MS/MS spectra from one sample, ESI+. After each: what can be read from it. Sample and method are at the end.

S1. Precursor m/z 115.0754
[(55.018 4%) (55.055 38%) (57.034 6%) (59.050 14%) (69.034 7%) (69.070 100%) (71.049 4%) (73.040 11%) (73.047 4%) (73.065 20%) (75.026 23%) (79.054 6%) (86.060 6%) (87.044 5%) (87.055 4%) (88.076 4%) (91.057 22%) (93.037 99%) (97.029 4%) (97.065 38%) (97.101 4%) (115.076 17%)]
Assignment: Likely formula C6H10O2 ([M+H]+, ion C6H11O2+). (p = 0.92). Observed at 7 s.
Candidates for C6H10O2 [M+H]+, with the chance of each: 5-Hexanolide, CC1CCCC(=O)O1 0.08; Caprolactone, O=C1CCCCCO1 0.07; other 0.85
Annotated peaks: 55.018 C3H3O+; 55.055 C4H7+; 57.034 C3H5O+; 59.050 C3H7O+; 69.034 C4H5O+; 69.070 C5H9+; 71.049 C4H7O+; 73.065 C4H9O+; 79.054 C6H7+; 87.044 C4H7O2+; 97.065 C6H9O+; 115.076 C6H11O2+ precursor

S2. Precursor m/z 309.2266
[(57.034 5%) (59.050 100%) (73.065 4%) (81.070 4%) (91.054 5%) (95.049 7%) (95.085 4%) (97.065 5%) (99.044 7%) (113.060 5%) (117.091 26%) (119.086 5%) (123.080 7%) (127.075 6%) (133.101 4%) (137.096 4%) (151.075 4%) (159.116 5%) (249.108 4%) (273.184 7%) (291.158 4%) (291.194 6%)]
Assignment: Likely formula C15H32O6 ([M+H]+, ion C15H33O6+). Likely class: Organooxygen compounds. (p = 0.98). Observed at 128 s.
Candidates for C15H32O6 [M+H]+, with the chance of each: PPG (5), CC(O)COC(C)COC(C)COC(C)COC(C)CO 0.30; 1,2,3-tris(2-methoxypropoxy)propane, COC(C)COCC(COCC(C)OC)OCC(C)OC 0.03; other 0.67
Annotated peaks: 57.034 C3H5O+; 59.050 C3H7O+; 91.054 C7H7+; 95.049 C6H7O+; 97.065 C6H9O+; 99.044 C5H7O2+; 113.060 C6H9O2+; 117.091 C6H13O2+; 119.086 C9H11+; 123.080 C8H11O+; 127.075 C7H11O2+; 159.116 C12H15+

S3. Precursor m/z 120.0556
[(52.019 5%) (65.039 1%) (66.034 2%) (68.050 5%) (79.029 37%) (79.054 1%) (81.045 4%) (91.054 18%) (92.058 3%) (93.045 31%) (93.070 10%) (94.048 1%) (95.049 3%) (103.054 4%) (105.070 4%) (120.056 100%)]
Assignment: Ion formula C6H6N3+; adduct and structure open. (p = 1.00). Observed at 3 s.
Annotated peaks: 52.019 C3H2N+; 66.034 C4H4N+; 79.029 C4H3N2+; 81.045 C4H5N2+; 93.045 C5H5N2+; 120.056 C6H6N3+ precursor

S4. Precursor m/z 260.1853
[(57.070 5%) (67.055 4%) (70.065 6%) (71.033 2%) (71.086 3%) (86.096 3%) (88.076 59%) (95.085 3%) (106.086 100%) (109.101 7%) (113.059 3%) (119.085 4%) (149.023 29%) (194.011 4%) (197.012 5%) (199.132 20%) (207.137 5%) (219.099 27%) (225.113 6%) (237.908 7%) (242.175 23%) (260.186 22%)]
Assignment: Ion formula C13H26NO4+; adduct and structure open. (p = 1.00). Observed at 122 s.
Annotated peaks: 57.070 C4H9+; 67.055 C5H7+; 70.065 C4H8N+; 88.076 C4H10NO+; 106.086 C4H12NO2+; 109.101 C8H13+; 199.132 C11H19O3+; 207.137 C13H19O2+; 242.175 C13H24NO3+; 260.186 C13H26NO4+ precursor

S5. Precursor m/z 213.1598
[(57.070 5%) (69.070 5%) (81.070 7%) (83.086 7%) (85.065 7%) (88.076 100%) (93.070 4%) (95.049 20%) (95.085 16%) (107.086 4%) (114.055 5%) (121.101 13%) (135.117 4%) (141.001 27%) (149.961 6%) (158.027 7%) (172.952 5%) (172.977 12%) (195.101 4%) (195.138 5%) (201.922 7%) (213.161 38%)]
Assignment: Likely formula C11H20N2O2 ([M+H]+, ion C11H21N2O2+). (p = 0.96). Observed at 32 s.
Candidates for C11H20N2O2 [M+H]+, with the chance of each: N-cyclohexylmorpholine-4-carboxamide, O=C(NC1CCCCC1)N1CCOCC1 0.23; other 0.77
Annotated peaks: 57.070 C4H9+; 69.070 C5H9+; 81.070 C6H9+; 83.086 C6H11+; 85.065 C5H9O+; 88.076 C4H10NO+; 93.070 C7H9+; 95.049 C6H7O+; 95.085 C7H11+; 107.086 C8H11+; 114.055 C5H8NO2+; 121.101 C9H13+; 135.117 C10H15+; 213.161 C11H21N2O2+ precursor

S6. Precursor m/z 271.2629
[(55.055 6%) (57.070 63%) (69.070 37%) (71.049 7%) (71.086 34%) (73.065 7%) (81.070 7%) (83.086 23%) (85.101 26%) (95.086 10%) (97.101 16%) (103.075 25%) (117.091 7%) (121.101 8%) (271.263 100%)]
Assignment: Likely formula C17H34O2 ([M+H]+, ion C17H35O2+). (p = 0.96). Observed at 8 s.
Candidates for C17H34O2 [M+H]+, with the chance of each: Methyl hexadecanoate, CCCCCCCCCCCCCCCC(=O)OC 0.37; other 0.63
Annotated peaks: 55.055 C4H7+; 57.070 C4H9+; 69.070 C5H9+; 71.049 C4H7O+; 71.086 C5H11+; 73.065 C4H9O+; 81.070 C6H9+; 83.086 C6H11+; 85.101 C6H13+; 95.086 C7H11+; 97.101 C7H13+; 103.075 C5H11O2+; 117.091 C6H13O2+; 121.101 C9H13+; 271.263 C17H35O2+ precursor

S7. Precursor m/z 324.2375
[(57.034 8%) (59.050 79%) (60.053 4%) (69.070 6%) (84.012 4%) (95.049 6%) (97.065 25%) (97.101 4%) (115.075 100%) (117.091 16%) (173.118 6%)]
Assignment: Likely formula C15H30O6 ([M+NH4]+, ion C15H34NO6+). (p = 0.99). Observed at 128 s.
Annotated peaks: 57.034 C3H5O+; 59.050 C3H7O+; 69.070 C5H9+; 95.049 C6H7O+; 97.065 C6H9O+; 97.101 C7H13+; 115.075 C6H11O2+; 117.091 C6H13O2+; 173.118 C9H17O3+

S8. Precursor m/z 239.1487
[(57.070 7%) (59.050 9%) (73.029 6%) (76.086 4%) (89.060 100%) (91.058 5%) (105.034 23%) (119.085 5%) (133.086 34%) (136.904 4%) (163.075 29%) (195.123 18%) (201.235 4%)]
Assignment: Ion formula C10H23O6+; adduct and structure open. May be an in-source fragment. (p = 1.00). Observed at 66 s.
Annotated peaks: 57.070 C4H9+; 59.050 C3H7O+; 73.029 C3H5O2+; 89.060 C4H9O2+; 105.034 C7H5O+; 119.085 C9H11+; 133.086 C6H13O3+; 195.123 C8H19O5+

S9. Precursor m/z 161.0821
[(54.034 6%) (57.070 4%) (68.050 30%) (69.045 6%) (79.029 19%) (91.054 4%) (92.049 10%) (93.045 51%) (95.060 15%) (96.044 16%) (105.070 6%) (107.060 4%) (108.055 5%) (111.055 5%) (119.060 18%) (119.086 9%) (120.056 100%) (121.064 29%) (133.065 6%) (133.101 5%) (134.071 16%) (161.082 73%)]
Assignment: Ion formula C8H9N4+; adduct and structure open. (p = 1.00). Observed at 4 s.
Annotated peaks: 54.034 C3H4N+; 68.050 C4H6N+; 69.045 C3H5N2+; 79.029 C4H3N2+; 92.049 C6H6N+; 93.045 C5H5N2+; 95.060 C5H7N2+; 108.055 C5H6N3+; 119.060 C7H7N2+; 120.056 C6H6N3+; 121.064 C6H7N3+•; 134.071 C7H8N3+; 161.082 C8H9N4+ precursor

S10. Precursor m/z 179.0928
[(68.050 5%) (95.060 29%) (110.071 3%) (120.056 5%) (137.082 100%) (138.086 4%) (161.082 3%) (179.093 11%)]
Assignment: Ion formula C8H11N4O+; adduct and structure open. (p = 1.00). Observed at 3 s.
Annotated peaks: 68.050 C4H6N+; 95.060 C5H7N2+; 120.056 C6H6N3+; 137.082 C6H9N4+; 179.093 C8H11N4O+ precursor

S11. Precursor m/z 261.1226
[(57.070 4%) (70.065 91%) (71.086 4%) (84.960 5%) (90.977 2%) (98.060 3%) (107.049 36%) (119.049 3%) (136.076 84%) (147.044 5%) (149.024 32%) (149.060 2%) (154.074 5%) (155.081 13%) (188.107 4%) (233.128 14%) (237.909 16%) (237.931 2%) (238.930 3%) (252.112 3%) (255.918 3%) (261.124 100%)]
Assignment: Tentative: cyclo(tyrosyl-prolyl) (C14H16N2O3, [M+H]+), c1cc(CC2N=C(O)C3CCCN3C2=O)ccc1O, or a close isomer. Observed at 101 s.
Annotated peaks: 70.065 C4H8N+; 98.060 C5H8NO+; 107.049 C7H7O+; 119.049 C8H7O+; 136.076 C8H10NO+; 147.044 C9H7O2+; 155.081 C7H11N2O2+; 188.107 C12H14NO+; 233.128 C13H17N2O2+; 261.124 C14H17N2O3+ precursor

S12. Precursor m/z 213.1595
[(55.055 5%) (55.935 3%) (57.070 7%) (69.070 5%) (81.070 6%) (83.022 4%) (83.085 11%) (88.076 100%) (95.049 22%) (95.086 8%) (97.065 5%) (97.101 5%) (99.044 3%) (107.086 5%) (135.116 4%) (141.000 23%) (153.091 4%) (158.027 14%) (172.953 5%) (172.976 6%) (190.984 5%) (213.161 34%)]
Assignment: Likely formula C11H20N2O2 ([M+H]+, ion C11H21N2O2+). (p = 0.96). Observed at 57 s.
Candidates for C11H20N2O2 [M+H]+, with the chance of each: N-cyclohexylmorpholine-4-carboxamide, O=C(NC1CCCCC1)N1CCOCC1 0.23; other 0.77
Annotated peaks: 55.055 C4H7+; 57.070 C4H9+; 69.070 C5H9+; 81.070 C6H9+; 83.085 C6H11+; 88.076 C4H10NO+; 95.049 C6H7O+; 95.086 C7H11+; 97.065 C6H9O+; 97.101 C7H13+; 107.086 C8H11+; 153.091 C9H13O2+; 213.161 C11H21N2O2+ precursor

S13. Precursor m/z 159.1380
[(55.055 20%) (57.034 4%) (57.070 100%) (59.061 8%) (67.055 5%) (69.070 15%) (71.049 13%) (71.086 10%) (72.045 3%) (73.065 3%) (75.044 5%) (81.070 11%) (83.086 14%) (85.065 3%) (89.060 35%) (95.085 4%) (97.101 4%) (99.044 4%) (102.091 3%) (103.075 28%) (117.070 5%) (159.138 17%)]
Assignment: Likely formula C9H18O2 ([M+H]+, ion C9H19O2+). (p = 0.97). Observed at 6 s.
Candidates for C9H18O2 [M+H]+, with the chance of each: Perlargonic acid, CCCCCCCCC(=O)O 0.11; 7-methyloctanoic acid, CC(C)CCCCCC(=O)O 0.09; 4-Methyl-octanoic Acid, CCCCC(C)CCC(=O)O 0.04; other 0.76
Annotated peaks: 55.055 C4H7+; 57.070 C4H9+; 67.055 C5H7+; 69.070 C5H9+; 71.049 C4H7O+; 71.086 C5H11+; 75.044 C3H7O2+; 81.070 C6H9+; 83.086 C6H11+; 95.085 C7H11+; 97.101 C7H13+; 103.075 C5H11O2+; 159.138 C9H19O2+ precursor

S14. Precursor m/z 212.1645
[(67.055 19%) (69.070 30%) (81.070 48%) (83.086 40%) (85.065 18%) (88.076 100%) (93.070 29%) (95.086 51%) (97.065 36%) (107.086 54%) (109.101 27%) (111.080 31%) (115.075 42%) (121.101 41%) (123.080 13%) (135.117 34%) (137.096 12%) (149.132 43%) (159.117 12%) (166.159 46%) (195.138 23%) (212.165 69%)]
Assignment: Ion formula C12H22NO2+; adduct and structure open. (p = 0.99). Observed at 131 s.
Annotated peaks: 67.055 C5H7+; 69.070 C5H9+; 81.070 C6H9+; 83.086 C6H11+; 85.065 C5H9O+; 88.076 C4H10NO+; 93.070 C7H9+; 95.086 C7H11+; 97.065 C6H9O+; 107.086 C8H11+; 109.101 C8H13+; 111.080 C7H11O+; 115.075 C6H11O2+; 121.101 C9H13+; 123.080 C8H11O+; 135.117 C10H15+; 137.096 C9H13O+; 149.132 C11H17+; 159.117 C12H15+; 166.159 C11H20N+; 195.138 C12H19O2+; 212.165 C12H22NO2+ precursor

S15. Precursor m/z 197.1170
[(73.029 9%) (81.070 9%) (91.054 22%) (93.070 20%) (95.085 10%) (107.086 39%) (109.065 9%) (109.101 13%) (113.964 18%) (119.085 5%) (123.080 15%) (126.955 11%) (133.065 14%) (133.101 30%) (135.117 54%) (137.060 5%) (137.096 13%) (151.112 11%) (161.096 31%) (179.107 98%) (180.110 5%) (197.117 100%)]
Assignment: C11H16O3, [M+H]+: Loliolide or an isomer (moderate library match). O=C1C=C2C(C)(C)CC(O)CC2(C)O1. Observed at 121 s.
Annotated peaks: 81.070 C6H9+; 91.054 C7H7+; 93.070 C7H9+; 95.085 C7H11+; 107.086 C8H11+; 109.065 C7H9O+; 109.101 C8H13+; 119.085 C9H11+; 123.080 C8H11O+; 133.101 C10H13+; 135.117 C10H15+; 137.060 C8H9O2+; 137.096 C9H13O+; 151.112 C10H15O+; 161.096 C11H13O+; 179.107 C11H15O2+; 197.117 C11H17O3+ precursor

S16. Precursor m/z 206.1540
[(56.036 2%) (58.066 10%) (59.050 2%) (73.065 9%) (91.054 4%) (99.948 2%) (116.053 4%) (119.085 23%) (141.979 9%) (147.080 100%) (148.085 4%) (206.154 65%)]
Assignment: Ion formula C13H20NO+; adduct and structure open. (p = 1.00). Observed at 115 s.
Candidates, with the chance of each: CC(=O)c1ccc(CC[N+](C)(C)C)cc1 as [M]+ (in silico) 0.13; CCCNC1CCc2c(O)cccc2C1 as [M+H]+ 0.13; other 0.74
Annotated peaks: 58.066 C3H8N+; 73.065 C4H9O+; 91.054 C7H7+; 119.085 C9H11+; 147.080 C10H11O+; 206.154 C13H20NO+ precursor

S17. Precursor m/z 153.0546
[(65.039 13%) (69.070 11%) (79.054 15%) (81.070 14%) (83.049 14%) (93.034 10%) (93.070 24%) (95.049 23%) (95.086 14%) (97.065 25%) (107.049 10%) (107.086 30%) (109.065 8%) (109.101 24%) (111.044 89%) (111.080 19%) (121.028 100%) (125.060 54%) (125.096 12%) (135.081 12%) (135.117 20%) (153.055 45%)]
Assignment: Likely formula C8H8O3 ([M+H]+, ion C8H9O3+). (p = 0.73). Observed at 6 s.
Candidates for C8H8O3 [M+H]+, with the chance of each: Vanillin, COc1cc(C=O)ccc1O 0.10; other 0.90
Annotated peaks: 65.039 C5H5+; 69.070 C5H9+; 79.054 C6H7+; 81.070 C6H9+; 83.049 C5H7O+; 93.034 C6H5O+; 95.049 C6H7O+; 97.065 C6H9O+; 107.049 C7H7O+; 109.065 C7H9O+; 111.044 C6H7O2+; 121.028 C7H5O2+; 125.060 C7H9O2+; 153.055 C8H9O3+ precursor

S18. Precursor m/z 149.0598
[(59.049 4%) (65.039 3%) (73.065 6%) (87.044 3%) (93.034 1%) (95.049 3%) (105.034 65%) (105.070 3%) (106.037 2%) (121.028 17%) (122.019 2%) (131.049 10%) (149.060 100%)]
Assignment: Ion formula C9H9O2+; adduct and structure open. (p = 0.98). Observed at 129 s.
Candidates, with the chance of each: 2-Hydroxyethyl benzoate, O=C(OCCO)c1ccccc1 as [M+H-H2O]+ 0.11; Vinyl benzoate, C=COC(=O)c1ccccc1 as [M+H]+ 0.05; Cinnamic acid, O=C(O)C=Cc1ccccc1 as [M+H]+ 0.04; other 0.80
Annotated peaks: 65.039 C5H5+; 95.049 C6H7O+; 105.034 C7H5O+; 105.070 C8H9+; 121.028 C7H5O2+; 131.049 C9H7O+; 149.060 C9H9O2+ precursor

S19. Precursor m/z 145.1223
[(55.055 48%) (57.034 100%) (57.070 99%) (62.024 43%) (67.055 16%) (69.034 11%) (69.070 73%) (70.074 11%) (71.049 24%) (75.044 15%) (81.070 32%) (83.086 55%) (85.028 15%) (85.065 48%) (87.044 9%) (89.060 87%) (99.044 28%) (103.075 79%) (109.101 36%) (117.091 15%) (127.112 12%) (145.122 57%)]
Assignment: Ion formula C8H17O2+; adduct and structure open. (p = 1.00). Observed at 5 s.
Annotated peaks: 55.055 C4H7+; 57.034 C3H5O+; 57.070 C4H9+; 67.055 C5H7+; 69.034 C4H5O+; 69.070 C5H9+; 71.049 C4H7O+; 75.044 C3H7O2+; 81.070 C6H9+; 83.086 C6H11+; 85.065 C5H9O+; 87.044 C4H7O2+; 103.075 C5H11O2+; 109.101 C8H13+; 117.091 C6H13O2+; 127.112 C8H15O+; 145.122 C8H17O2+ precursor

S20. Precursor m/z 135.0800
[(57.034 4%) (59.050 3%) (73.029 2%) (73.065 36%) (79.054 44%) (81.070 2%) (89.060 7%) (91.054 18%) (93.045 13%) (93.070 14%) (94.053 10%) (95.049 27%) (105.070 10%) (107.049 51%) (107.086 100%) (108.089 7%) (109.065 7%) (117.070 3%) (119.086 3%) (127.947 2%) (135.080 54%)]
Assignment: Ion formula C9H11O+; adduct and structure open. (p = 1.00). Observed at 4 s.
Candidates for C9H10O [M+H]+, with the chance of each: Cinnamic alcohol, OCC=Cc1ccccc1 0.09; Allyl phenyl ether, C=CCOc1ccccc1 0.06; other 0.85
Annotated peaks: 79.054 C6H7+; 91.054 C7H7+; 93.070 C7H9+; 95.049 C6H7O+; 105.070 C8H9+; 107.049 C7H7O+; 107.086 C8H11+; 109.065 C7H9O+; 135.080 C9H11O+ precursor

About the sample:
Instrument: Q Exactive
Run details: method: C18 RP UHPLC positive, Q Exactive; run type: blank
Project: Neurogerm Core buffer-stored samples.
MassIVE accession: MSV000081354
